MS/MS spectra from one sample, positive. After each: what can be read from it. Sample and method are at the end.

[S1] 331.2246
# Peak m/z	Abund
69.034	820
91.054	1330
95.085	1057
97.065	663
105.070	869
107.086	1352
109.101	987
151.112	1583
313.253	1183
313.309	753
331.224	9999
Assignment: Composition C19H32NaO3+; not identified further. Likely class: Fatty Acyls. Another ion of the same compound would help confirm this. It comes off at 7.0 min.

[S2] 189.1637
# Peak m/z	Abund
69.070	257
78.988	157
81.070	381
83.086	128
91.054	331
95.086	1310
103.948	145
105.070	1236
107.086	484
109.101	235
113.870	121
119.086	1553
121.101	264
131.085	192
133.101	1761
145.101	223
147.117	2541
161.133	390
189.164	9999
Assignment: Fragments: 147.117 C11H15+, 133.101 C10H13+, 119.086 C9H11+. Composition C14H21+; not identified further. It comes off at 7.3 min.

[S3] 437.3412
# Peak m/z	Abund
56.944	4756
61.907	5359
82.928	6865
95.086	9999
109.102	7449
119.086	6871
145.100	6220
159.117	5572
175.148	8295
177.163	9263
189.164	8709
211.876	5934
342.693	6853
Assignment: Fragment formulas: 177.163 C13H21+, 95.086 C7H11+. Composition C30H45O2+; not identified further. Likely class: Prenol lipids. It comes off at 7.5 min.
Chance of each structure: 0.09 Corosolic acid, CC1CCC2(C(=O)O)CCC3(C)C(=CCC4C5(C)CC(O)C(O)C(C)(C)C5CCC43C)C2C1C as [M+H-2H2O]+; 0.05 Maslinic acid, CC1(C)CCC2(C(=O)O)CCC3(C)C(=CCC4C5(C)CC(O)C(O)C(C)(C)C5CCC43C)C2C1 as [M+H-2H2O]+; 0.04 CC1C=CC2(C(=O)O)CCC3(C)C(=CCC4C5(C)CCC(O)C(C)(C)C5CCC43C)C2C1C as [M+H-H2O]+; 0.82 none of these

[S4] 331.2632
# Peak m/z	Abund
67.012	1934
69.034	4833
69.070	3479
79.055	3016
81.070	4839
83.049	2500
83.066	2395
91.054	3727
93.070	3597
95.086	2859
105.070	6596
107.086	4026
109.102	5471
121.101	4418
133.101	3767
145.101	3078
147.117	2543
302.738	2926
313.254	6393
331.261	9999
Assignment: Fragment formulas: 121.101 C9H13+, 109.102 C8H13+, 107.086 C8H11+, 105.070 C8H9+, 81.070 C6H9+, 69.034 C4H5O+. Composition C22H35O2+; not identified further. It comes off at 7.0 min.

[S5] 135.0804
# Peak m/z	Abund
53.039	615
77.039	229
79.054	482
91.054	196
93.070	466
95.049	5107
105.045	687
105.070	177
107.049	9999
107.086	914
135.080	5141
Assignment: Assigned ions: 107.086 C8H11+, 107.049 C7H7O+, 95.049 C6H7O+, 93.070 C7H9+, 79.054 C6H7+, 53.039 C4H5+. Composition C9H11O+; not identified further. Likely class: Phenol ethers. It comes off at 7.4 min.

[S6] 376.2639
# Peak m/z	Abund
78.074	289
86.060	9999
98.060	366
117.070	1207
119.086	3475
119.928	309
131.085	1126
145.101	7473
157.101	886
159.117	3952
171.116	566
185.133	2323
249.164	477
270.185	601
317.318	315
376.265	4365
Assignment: Fragments: 159.117 C12H15+, 145.101 C11H13+, 119.086 C9H11+, 86.060 C4H8NO+. Ion formula probably C26H34NO+. It comes off at 7.3 min.

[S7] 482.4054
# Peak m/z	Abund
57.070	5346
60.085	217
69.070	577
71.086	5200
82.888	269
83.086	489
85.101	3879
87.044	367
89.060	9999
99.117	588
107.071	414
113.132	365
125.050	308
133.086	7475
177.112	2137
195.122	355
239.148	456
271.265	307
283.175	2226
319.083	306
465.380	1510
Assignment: Peaks explained: 465.380 C25H53O7+, 283.175 C12H27O7+, 99.117 C7H15+, 85.101 C6H13+, 71.086 C5H11+, 57.070 C4H9+. Likely formula C25H52O7 ([M+NH4]+, ion C25H56NO7+). Likely class: Organooxygen compounds. It comes off at 7.0 min.
Chance of each structure for C25H52O7 [M+NH4]+: 0.30 CCCCCCCCCCCCCOCCOCCOCCOCCOCCOCCO; 0.11 CC(C)CCCCCCCCCCOCCOCCOCCOCCOCCOCCO; 0.59 none of these

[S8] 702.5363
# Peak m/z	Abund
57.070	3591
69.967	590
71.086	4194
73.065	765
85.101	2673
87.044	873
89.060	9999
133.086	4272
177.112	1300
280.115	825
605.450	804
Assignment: Fragment formulas: 133.086 C6H13O3+, 89.060 C4H9O2+, 71.086 C5H11+, 57.070 C4H9+. Likely formula C35H72O12 ([M+NH4]+, ion C35H76NO12+). Likely class: Organooxygen compounds. It comes off at 7.0 min.
Chance of each structure for C35H72O12 [M+NH4]+: 0.30 CCCCCCCCCCCCCOCCOCCOCCOCCOCCOCCOCCOCCOCCOCCOCCO; 0.08 CC(C)CCCCCCCCCCOCCOCCOCCOCCOCCOCCOCCOCCOCCOCCOCCO; 0.62 none of these

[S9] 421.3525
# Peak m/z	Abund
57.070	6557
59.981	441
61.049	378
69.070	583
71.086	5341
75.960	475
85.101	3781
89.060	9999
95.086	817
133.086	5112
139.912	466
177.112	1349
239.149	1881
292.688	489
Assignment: Fragments: 239.149 C10H23O6+, 85.101 C6H13+, 71.086 C5H11+, 57.070 C4H9+. Composition C23H49O6+; not identified further. Likely class: Organooxygen compounds. It comes off at 7.1 min.

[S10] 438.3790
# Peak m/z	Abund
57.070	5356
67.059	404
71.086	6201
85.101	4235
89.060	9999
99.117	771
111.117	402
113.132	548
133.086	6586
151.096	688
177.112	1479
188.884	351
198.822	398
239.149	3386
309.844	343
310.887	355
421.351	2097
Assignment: Assigned ions: 239.149 C10H23O6+, 85.101 C6H13+, 71.086 C5H11+, 57.070 C4H9+. Likely formula C23H48O6 ([M+NH4]+, ion C23H52NO6+). Likely class: Organooxygen compounds. It comes off at 7.1 min.
Chance of each structure for C23H48O6 [M+NH4]+: 0.30 2-[2-[2-[2-(2-tridecoxyethoxy)ethoxy]ethoxy]ethoxy]ethanol, CCCCCCCCCCCCCOCCOCCOCCOCCOCCO; 0.70 none of these

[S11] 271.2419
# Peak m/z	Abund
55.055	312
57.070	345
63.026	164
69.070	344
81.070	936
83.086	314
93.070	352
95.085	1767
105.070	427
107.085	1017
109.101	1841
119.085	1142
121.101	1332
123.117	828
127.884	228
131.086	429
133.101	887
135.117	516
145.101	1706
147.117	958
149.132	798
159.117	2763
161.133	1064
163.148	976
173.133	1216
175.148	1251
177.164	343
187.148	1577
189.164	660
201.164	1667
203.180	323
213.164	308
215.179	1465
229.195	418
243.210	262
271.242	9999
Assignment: Fragments: 159.117 C12H15+, 145.101 C11H13+, 109.101 C8H13+, 95.085 C7H11+. Composition C20H31+; not identified further. It comes off at 7.3 min.

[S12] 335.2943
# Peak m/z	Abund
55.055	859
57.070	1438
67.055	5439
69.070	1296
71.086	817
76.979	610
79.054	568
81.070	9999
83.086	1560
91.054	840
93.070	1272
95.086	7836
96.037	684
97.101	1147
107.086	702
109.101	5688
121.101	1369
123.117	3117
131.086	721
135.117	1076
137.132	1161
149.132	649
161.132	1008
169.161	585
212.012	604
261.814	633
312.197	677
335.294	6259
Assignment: Assigned ions: 109.101 C8H13+, 95.086 C7H11+, 81.070 C6H9+, 67.055 C5H7+. Composition C22H39O2+; not identified further. Likely class: Fatty Acyls. It comes off at 7.6 min.

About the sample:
Source given for the study: environmental samples
Instrument: Q Exactive
Method: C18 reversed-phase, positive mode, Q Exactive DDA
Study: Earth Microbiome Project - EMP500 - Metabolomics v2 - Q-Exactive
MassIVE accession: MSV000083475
